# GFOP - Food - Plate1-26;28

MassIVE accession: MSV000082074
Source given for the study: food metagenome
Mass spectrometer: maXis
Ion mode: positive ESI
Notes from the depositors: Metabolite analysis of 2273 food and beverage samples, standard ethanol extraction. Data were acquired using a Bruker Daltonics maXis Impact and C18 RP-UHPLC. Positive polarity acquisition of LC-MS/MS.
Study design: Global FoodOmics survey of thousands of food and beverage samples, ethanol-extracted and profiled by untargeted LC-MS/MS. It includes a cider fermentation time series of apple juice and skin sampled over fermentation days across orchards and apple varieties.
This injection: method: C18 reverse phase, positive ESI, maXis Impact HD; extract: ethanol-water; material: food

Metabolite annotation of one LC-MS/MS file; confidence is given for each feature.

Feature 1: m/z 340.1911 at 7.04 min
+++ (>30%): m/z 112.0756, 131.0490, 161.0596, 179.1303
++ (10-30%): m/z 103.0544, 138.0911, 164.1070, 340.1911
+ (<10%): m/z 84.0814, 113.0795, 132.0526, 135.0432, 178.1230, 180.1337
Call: The ion is C21H26NO3+. Class: Benzodioxoles. Estimated probability 0.99.
Fragment ions: 340.1911 = precursor; 179.1303 = C11H17NO+•; 178.1230 = C11H16NO+; 164.1070 = C10H14NO+; 161.0596 = C10H9O2+; 138.0911 = C8H12NO+; 135.0432 = C8H7O2+; 131.0490 = C9H7O+; 112.0756 = C6H10NO+; 103.0544 = C8H7+; 84.0814 = C5H10N+

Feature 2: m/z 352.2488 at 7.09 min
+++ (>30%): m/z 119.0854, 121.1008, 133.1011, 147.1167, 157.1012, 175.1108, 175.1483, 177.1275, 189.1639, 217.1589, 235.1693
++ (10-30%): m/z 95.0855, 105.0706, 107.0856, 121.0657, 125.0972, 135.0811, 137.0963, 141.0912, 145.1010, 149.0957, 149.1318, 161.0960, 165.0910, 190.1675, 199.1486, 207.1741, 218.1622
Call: C20H34NO4+; most likely C20H30O4 as [M+NH4]+. No structure assigned. Class: Prenol lipids. Estimated probability 0.98.
Fragment ions: 235.1693 = C15H23O2+; 217.1589 = C15H21O+; 207.1741 = C14H23O+; 189.1639 = C14H21+; 177.1275 = C12H17O+; 175.1483 = C13H19+; 175.1108 = C12H15O+; 165.0910 = C10H13O2+; 161.0960 = C11H13O+; 157.1012 = C12H13+; 149.1318 = C11H17+; 149.0957 = C10H13O+; 147.1167 = C11H15+; 145.1010 = C11H13+; 141.0912 = C8H13O2+; 137.0963 = C9H13O+; 135.0811 = C9H11O+; 133.1011 = C10H13+; 121.1008 = C9H13+; 121.0657 = C8H9O+; 119.0854 = C9H11+; 107.0856 = C8H11+; 105.0706 = C8H9+; 95.0855 = C7H11+
Candidates for C20H30O4 [M+NH4]+, with the chance of each: Crispanone, CC=C(C)C(=O)OC1C=C(C)CCC2(O)C(C(C)C)CC(=O)C12C 11%; Lapidine, CC=C(C)C(=O)OC1CC(C)=CC(=O)C2(C)CCC(O)(C(C)C)C12 11%; not listed 78%

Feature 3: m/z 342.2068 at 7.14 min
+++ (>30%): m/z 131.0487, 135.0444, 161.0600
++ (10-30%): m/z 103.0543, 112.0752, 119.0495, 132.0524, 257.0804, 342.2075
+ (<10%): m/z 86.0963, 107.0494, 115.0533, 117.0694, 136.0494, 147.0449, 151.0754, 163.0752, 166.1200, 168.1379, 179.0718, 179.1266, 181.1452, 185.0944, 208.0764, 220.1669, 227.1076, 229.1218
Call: The ion is C21H28NO3+. Class: Benzodioxoles. Estimated probability 1.00.
Fragment ions: 342.2075 = precursor; 229.1218 = C15H17O2+; 168.1379 = C10H18NO+; 163.0752 = C10H11O2+; 161.0600 = C10H9O2+; 151.0754 = C9H11O2+; 147.0449 = C9H7O2+; 135.0444 = C8H7O2+; 131.0487 = C9H7O+; 119.0495 = C8H7O+; 117.0694 = C9H9+; 115.0533 = C9H7+; 112.0752 = C6H10NO+; 107.0494 = C7H7O+; 103.0543 = C8H7+; 86.0963 = C5H12N+

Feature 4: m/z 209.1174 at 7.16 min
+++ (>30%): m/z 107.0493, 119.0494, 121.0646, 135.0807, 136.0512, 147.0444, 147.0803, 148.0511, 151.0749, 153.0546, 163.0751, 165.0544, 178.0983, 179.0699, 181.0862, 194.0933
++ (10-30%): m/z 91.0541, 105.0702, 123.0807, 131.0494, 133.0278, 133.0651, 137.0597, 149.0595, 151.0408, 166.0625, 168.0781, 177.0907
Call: The ion is C12H17O3+. Estimated probability 1.00.
Fragment ions: 194.0933 = C11H14O3+•; 181.0862 = C10H13O3+ loss of C2H4; 179.0699 = C10H11O3+ loss of C2H6; 178.0983 = C11H14O2+•; 177.0907 = C11H13O2+ loss of CH4O; 168.0781 = C9H12O3+•; 166.0625 = C9H10O3+•; 165.0544 = C9H9O3+ loss of C3H8; 163.0751 = C10H11O2+ loss of C2H6O; 153.0546 = C8H9O3+ loss of C4H8; 151.0749 = C9H11O2+ loss of C3H6O; 149.0595 = C9H9O2+ loss of C3H8O; 148.0511 = C9H8O2+•; 147.0803 = C10H11O+ loss of C2H6O2; 147.0444 = C9H7O2+ loss of C3H10O; 137.0597 = C8H9O2+ loss of C4H8O; 136.0512 = C8H8O2+•; 135.0807 = C9H11O+ loss of C3H6O2; 133.0651 = C9H9O+ loss of C3H8O2; 131.0494 = C9H7O+ loss of C3H10O2; 123.0807 = C8H11O+ loss of C4H6O2; 121.0646 = C8H9O+ loss of C4H8O2; 119.0494 = C8H7O+ loss of C4H10O2; 107.0493 = C7H7O+; 105.0702 = C8H9+; 91.0541 = C7H7+

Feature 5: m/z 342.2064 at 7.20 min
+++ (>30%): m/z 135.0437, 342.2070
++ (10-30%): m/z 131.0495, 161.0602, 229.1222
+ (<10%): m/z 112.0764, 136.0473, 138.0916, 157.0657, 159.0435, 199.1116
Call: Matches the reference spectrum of Pipernonaline. Formula C21H27NO3, ion [M+H]+, structure O=C(C=CCCCCC=Cc1ccc2c(c1)OCO2)N1CCCCC1. No standard was run, so an isomer is possible. Compound class: Organoheterocyclic compounds / Benzodioxoles.
Fragment ions: 342.2070 = precursor; 229.1222 = C15H17O2+; 199.1116 = C14H15O+; 161.0602 = C10H9O2+; 159.0435 = C10H7O2+; 157.0657 = C11H9O+; 138.0916 = C8H12NO+; 135.0437 = C8H7O2+; 131.0495 = C9H7O+; 112.0764 = C6H10NO+

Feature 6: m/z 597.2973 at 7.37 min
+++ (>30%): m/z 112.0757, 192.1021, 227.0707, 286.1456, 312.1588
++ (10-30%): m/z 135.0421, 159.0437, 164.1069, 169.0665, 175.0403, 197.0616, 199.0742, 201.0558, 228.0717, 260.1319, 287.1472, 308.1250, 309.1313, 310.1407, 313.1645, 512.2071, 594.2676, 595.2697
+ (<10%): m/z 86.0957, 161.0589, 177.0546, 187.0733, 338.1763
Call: C36H41N2O6+; most likely C36H40N2O6 as [M+H]+. No structure assigned. Class: Benzodioxoles. Estimated probability 0.97.
Fragment ions: 512.2071 = C31H30NO6+ loss of C5H11N; 312.1588 = C19H22NO3+; 310.1407 = C16H22O6+•; 308.1250 = C16H20O6+•; 286.1456 = C20H18N2+•; 227.0707 = C14H11O3+; 192.1021 = C11H14NO2+; 177.0546 = C10H9O3+; 164.1069 = C10H14NO+; 161.0589 = C10H9O2+; 159.0437 = C10H7O2+; 112.0757 = C6H10NO+; 86.0957 = C5H12N+
Candidates for C36H40N2O6 [M+H]+, with the chance of each: O=C(C1C=CC(C=Cc2ccc3c(c2)OCO3)C(C=Cc2ccc3c(c2)OCO3)C1C(=O)N1CCCCC1)N1CCCCC1 7%; Pipercyclobutanamide B, O=C(C=CC1C(C=CC=Cc2ccc3c(c2)OCO3)C(C(=O)N2CCCCC2)C1c1ccc2c(c1)OCO2)N1CCCCC1 5%; O=C(C=CC1C(C=Cc2ccc3c(c2)OCO3)C(C=Cc2ccc3c(c2)OCO3)C1C(=O)N1CCCCC1)N1CCCCC1 4%; O=C(C=CC1C(C=Cc2ccc3c(c2)OCO3)C(C=CC(=O)N2CCCCC2)C1c1ccc2c(c1)OCO2)N1CCCCC1 (in silico) 4%; not listed 80%

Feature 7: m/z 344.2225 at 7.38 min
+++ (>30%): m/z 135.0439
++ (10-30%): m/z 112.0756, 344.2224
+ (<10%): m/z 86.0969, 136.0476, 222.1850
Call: [M+H]+ of Piperolein B (C21H29NO3); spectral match. O=C(CCCCCCC=Cc1ccc2c(c1)OCO2)N1CCCCC1. Class: Organoheterocyclic compounds / Benzodioxoles.
Fragment ions: 344.2224 = precursor; 222.1850 = C14H24NO+; 135.0439 = C8H7O2+; 112.0756 = C6H10NO+; 86.0969 = C5H12N+

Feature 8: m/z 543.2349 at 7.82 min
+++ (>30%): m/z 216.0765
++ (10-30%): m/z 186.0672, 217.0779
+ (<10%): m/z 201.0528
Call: Not annotated.

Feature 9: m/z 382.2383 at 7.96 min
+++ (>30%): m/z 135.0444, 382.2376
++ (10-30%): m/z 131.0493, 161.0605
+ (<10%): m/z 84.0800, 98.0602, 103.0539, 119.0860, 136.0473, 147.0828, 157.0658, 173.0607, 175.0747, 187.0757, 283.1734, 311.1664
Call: The ion is C24H32NO3+. Class: Benzodioxoles. Estimated probability 1.00.
Fragment ions: 382.2376 = precursor; 187.0757 = C12H11O2+; 175.0747 = C11H11O2+; 161.0605 = C10H9O2+; 135.0444 = C8H7O2+; 131.0493 = C9H7O+; 119.0860 = C9H11+; 103.0539 = C8H7+; 98.0602 = C5H8NO+; 84.0800 = C5H10N+

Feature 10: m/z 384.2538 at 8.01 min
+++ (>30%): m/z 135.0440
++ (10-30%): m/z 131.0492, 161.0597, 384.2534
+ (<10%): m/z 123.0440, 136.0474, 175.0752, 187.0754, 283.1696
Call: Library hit: guineensine; C24H33NO3; [M+H]+; CC(C)CNC(=O)C=CC=CCCCCCCC=Cc1ccc2c(c1)OCO2. Chain isomers are possible. (Benzodioxoles).
Fragment ions: 384.2534 = precursor; 283.1696 = C19H23O2+; 187.0754 = C12H11O2+; 175.0752 = C11H11O2+; 161.0597 = C10H9O2+; 135.0440 = C8H7O2+; 131.0492 = C9H7O+; 123.0440 = C7H7O2+

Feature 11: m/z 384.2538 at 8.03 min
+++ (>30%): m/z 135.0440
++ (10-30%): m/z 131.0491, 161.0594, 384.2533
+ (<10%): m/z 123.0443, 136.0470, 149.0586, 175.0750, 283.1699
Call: [M+H]+ of guineensine (C24H33NO3); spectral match. CC(C)CNC(=O)C=CC=CCCCCCCC=Cc1ccc2c(c1)OCO2 Chain isomers are possible. (Organoheterocyclic compounds > Benzodioxoles).
Fragment ions: 384.2533 = precursor; 283.1699 = C19H23O2+; 175.0750 = C11H11O2+; 161.0594 = C10H9O2+; 135.0440 = C8H7O2+; 131.0491 = C9H7O+; 123.0443 = C7H7O2+

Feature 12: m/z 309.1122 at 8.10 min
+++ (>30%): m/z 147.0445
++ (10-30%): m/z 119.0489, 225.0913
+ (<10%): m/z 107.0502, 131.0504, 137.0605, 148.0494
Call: Level 2: Bisdemethoxycurcumin | C19H16O4 | [M+H]+ | O=C(C=Cc1ccc(O)cc1)CC(=O)C=Cc1ccc(O)cc1 The isomer 5-hydroxy-1,7-bis(4-hydroxyphenyl)hepta-1,4,6-trien-3-one (O=C(C=Cc1ccc(O)cc1)C=C(O)C=Cc1ccc(O)cc1) fits about as well. Class: Phenylpropanoids and polyketides / Diarylheptanoids.
Fragment ions: 225.0913 = C15H13O2+ loss of C4H4O2; 147.0445 = C9H7O2+; 119.0489 = C8H7O+

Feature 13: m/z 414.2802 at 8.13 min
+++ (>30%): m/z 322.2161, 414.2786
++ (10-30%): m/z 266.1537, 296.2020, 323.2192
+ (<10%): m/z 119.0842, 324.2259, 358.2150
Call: Not annotated.

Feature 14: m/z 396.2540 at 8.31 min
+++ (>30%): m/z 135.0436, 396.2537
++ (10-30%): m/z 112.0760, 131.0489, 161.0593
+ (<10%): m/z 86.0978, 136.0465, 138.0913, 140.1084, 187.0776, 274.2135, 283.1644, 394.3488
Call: Piperchabamide c, O=C(C=CC=CCCCCCCC=Cc1ccc2c(c1)OCO2)N1CCCCC1 or a close isomer (C25H33NO3, [M+H]+). Class: Benzodioxoles. Estimated probability 0.93.
Fragment ions: 396.2537 = precursor; 161.0593 = C10H9O2+; 138.0913 = C8H12NO+; 135.0436 = C8H7O2+; 131.0489 = C9H7O+; 112.0760 = C6H10NO+
Candidates for C25H33NO3 [M+H]+, with the chance of each: Piperchabamide c, O=C(C=CC=CCCCCCCC=Cc1ccc2c(c1)OCO2)N1CCCCC1 48%; not listed 52%

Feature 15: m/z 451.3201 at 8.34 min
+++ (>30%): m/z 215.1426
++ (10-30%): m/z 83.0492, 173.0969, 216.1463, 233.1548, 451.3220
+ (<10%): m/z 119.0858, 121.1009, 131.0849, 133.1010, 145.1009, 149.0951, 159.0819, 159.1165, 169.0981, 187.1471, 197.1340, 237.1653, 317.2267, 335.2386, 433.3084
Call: The ion is C30H43O3+. Estimated probability 0.99.
Fragment ions: 433.3084 = C30H41O2+ loss of H2O; 317.2267 = C24H29+; 215.1426 = C15H19O+; 187.1471 = C14H19+; 173.0969 = C12H13O+; 159.1165 = C12H15+; 149.0951 = C10H13O+; 145.1009 = C11H13+; 133.1010 = C10H13+; 131.0849 = C10H11+; 121.1009 = C9H13+; 119.0858 = C9H11+; 83.0492 = C5H7O+

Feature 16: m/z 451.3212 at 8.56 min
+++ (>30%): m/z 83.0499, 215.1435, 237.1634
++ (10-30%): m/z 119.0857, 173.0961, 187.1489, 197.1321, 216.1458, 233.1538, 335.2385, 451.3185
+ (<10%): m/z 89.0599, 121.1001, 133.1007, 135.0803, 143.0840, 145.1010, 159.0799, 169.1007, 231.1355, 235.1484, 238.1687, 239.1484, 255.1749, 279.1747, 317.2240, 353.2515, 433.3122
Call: The ion is C30H43O3+. Estimated probability 0.99.
Fragment ions: 451.3185 = precursor; 279.1747 = C20H23O+; 255.1749 = C18H23O+; 237.1634 = C18H21+; 235.1484 = C18H19+; 233.1538 = C15H21O2+; 215.1435 = C15H19O+; 197.1321 = C15H17+; 187.1489 = C14H19+; 173.0961 = C12H13O+; 169.1007 = C13H13+; 159.0799 = C11H11O+; 145.1010 = C11H13+; 135.0803 = C9H11O+; 133.1007 = C10H13+; 119.0857 = C9H11+; 83.0499 = C5H7O+

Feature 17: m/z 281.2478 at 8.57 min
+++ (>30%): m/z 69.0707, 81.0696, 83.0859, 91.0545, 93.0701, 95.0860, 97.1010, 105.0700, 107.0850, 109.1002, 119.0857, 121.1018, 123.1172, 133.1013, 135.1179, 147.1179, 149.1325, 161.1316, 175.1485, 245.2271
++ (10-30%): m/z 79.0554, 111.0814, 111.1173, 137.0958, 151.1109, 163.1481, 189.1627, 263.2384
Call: The ion is C18H33O2+. Class: Fatty Acyls. Estimated probability 1.00.
Fragment ions: 245.2271 = C18H29+ loss of 2 H2O; 163.1481 = C12H19+; 151.1109 = C10H15O+; 149.1325 = C11H17+; 137.0958 = C9H13O+; 133.1013 = C10H13+; 123.1172 = C9H15+; 121.1018 = C9H13+; 119.0857 = C9H11+; 111.1173 = C8H15+; 111.0814 = C7H11O+; 109.1002 = C8H13+; 107.0850 = C8H11+; 105.0700 = C8H9+; 97.1010 = C7H13+; 95.0860 = C7H11+; 93.0701 = C7H9+; 91.0545 = C7H7+; 83.0859 = C6H11+; 81.0696 = C6H9+; 69.0707 = C5H9+

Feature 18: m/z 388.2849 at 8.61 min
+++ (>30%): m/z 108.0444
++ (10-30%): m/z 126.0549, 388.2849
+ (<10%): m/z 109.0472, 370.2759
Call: Tentative composition C24H38NO3+. Estimated probability 0.83.
Fragment ions: 388.2849 = precursor; 126.0549 = C6H8NO2+; 108.0444 = C6H6NO+

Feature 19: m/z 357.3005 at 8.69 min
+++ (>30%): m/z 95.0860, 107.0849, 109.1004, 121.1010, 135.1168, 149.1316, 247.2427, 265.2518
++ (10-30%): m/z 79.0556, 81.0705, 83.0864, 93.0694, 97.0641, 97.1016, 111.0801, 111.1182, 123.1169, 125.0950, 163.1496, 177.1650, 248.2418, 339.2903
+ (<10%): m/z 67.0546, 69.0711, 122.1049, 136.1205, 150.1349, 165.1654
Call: C21H40O4, seen as [M+H]+: MG 18:1. Double-bond position and branching are not determined. Belongs to monoacylglycerol.
Fragment ions: 339.2903 = C21H39O3+ loss of H2O; 265.2518 = C18H33O+ loss of C3H8O3; 247.2427 = C18H31+; 149.1316 = C11H17+; 135.1168 = C10H15+; 123.1169 = C9H15+; 121.1010 = C9H13+; 111.0801 = C7H11O+; 109.1004 = C8H13+; 107.0849 = C8H11+; 97.1016 = C7H13+; 97.0641 = C6H9O+; 95.0860 = C7H11+; 93.0694 = C7H9+; 83.0864 = C6H11+; 81.0705 = C6H9+

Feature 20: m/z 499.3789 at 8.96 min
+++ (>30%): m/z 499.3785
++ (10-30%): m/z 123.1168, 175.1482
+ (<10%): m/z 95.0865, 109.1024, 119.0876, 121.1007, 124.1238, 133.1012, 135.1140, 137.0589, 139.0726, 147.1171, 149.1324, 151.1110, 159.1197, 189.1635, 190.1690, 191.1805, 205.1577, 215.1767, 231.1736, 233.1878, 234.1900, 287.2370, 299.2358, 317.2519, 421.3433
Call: The ion is C32H51O4+. Class: Prenol lipids. Estimated probability 1.00.
Fragment ions: 499.3785 = precursor; 299.2358 = C21H31O+; 287.2370 = C20H31O+; 231.1736 = C16H23O+; 205.1577 = C14H21O+; 189.1635 = C14H21+; 175.1482 = C13H19+; 151.1110 = C10H15O+; 149.1324 = C11H17+; 147.1171 = C11H15+; 137.0589 = C8H9O2+; 133.1012 = C10H13+; 123.1168 = C9H15+; 121.1007 = C9H13+; 95.0865 = C7H11+

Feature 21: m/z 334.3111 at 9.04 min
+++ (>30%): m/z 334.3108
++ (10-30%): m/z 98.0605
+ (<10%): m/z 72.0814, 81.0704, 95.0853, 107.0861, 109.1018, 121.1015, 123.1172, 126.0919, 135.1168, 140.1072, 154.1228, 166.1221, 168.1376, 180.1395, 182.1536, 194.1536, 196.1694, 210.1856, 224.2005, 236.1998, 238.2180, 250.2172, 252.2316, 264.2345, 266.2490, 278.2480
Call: The ion is C22H40NO+. Class: Pyrrolidines. Estimated probability 1.00.
Fragment ions: 334.3108 = precursor; 278.2480 = C18H32NO+ loss of C4H8; 252.2316 = C16H30NO+ loss of C6H10; 250.2172 = C16H28NO+ loss of C6H12; 224.2005 = C14H26NO+; 210.1856 = C13H24NO+; 196.1694 = C12H22NO+; 194.1536 = C12H20NO+; 182.1536 = C11H20NO+; 168.1376 = C10H18NO+; 166.1221 = C10H16NO+; 154.1228 = C9H16NO+; 140.1072 = C8H14NO+; 135.1168 = C10H15+; 126.0919 = C7H12NO+; 123.1172 = C9H15+; 121.1015 = C9H13+; 109.1018 = C8H13+; 107.0861 = C8H11+; 98.0605 = C5H8NO+; 95.0853 = C7H11+; 81.0704 = C6H9+; 72.0814 = C4H10N+

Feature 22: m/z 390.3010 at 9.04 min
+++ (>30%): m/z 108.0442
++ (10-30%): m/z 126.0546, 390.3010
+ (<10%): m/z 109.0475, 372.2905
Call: C24H40NO3+; most likely C24H39NO3 as [M+H]+. No structure assigned. Estimated probability 0.99.
Fragment ions: 390.3010 = precursor; 372.2905 = C24H38NO2+ loss of H2O; 126.0546 = C6H8NO2+; 108.0442 = C6H6NO+
